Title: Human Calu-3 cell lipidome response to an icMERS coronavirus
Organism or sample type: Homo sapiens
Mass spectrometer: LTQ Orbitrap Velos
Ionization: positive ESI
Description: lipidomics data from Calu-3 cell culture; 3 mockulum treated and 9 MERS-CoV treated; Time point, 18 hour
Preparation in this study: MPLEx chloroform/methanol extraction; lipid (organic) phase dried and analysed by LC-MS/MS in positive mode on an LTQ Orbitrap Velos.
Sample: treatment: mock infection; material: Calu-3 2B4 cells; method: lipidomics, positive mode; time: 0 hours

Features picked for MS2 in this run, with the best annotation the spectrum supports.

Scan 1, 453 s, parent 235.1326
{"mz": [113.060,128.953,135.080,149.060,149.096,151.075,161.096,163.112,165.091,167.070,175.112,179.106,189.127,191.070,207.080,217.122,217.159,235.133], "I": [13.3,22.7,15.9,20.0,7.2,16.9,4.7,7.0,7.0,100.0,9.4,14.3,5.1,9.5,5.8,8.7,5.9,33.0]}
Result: Ion formula C14H19O3+; adduct and structure open.
Assigned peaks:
- 113.060 C6H9O2+
- 135.080 C9H11O+
- 149.060 C9H9O2+
- 149.096 C10H13O+
- 151.075 C9H11O2+
- 161.096 C11H13O+
- 163.112 C11H15O+
- 165.091 C10H13O2+
- 167.070 C9H11O3+
- 175.112 C12H15O+
- 179.106 C11H15O2+
- 189.127 C13H17O+
- 191.070 C11H11O3+
- 217.122 C14H17O2+
- 235.133 C14H19O3+ precursor

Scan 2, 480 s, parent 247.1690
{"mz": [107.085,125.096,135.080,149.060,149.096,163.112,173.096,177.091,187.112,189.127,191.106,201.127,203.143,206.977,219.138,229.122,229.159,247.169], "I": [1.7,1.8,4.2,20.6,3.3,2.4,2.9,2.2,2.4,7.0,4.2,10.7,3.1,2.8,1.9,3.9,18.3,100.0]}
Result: Ion formula C16H23O2+; adduct and structure open.
Assigned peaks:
- 107.085 C8H11+
- 125.096 C8H13O+
- 135.080 C9H11O+
- 149.060 C9H9O2+
- 149.096 C10H13O+
- 163.112 C11H15O+
- 173.096 C12H13O+
- 177.091 C11H13O2+
- 187.112 C13H15O+
- 189.127 C13H17O+
- 191.106 C12H15O2+
- 201.127 C14H17O+
- 203.143 C14H19O+
- 219.138 C14H19O2+
- 229.159 C16H21O+
- 247.169 C16H23O2+ precursor

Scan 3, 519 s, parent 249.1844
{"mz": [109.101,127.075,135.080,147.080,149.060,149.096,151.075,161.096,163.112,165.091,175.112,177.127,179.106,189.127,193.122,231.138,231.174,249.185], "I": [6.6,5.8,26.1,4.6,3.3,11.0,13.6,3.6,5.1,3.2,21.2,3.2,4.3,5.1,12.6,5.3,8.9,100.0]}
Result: Ion formula C16H25O2+; adduct and structure open.
Assigned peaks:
- 109.101 C8H13+
- 127.075 C7H11O2+
- 135.080 C9H11O+
- 147.080 C10H11O+
- 149.060 C9H9O2+
- 149.096 C10H13O+
- 151.075 C9H11O2+
- 161.096 C11H13O+
- 163.112 C11H15O+
- 165.091 C10H13O2+
- 175.112 C12H15O+
- 177.127 C12H17O+
- 179.106 C11H15O2+
- 189.127 C13H17O+
- 193.122 C12H17O2+
- 231.174 C16H23O+
- 249.185 C16H25O2+ precursor
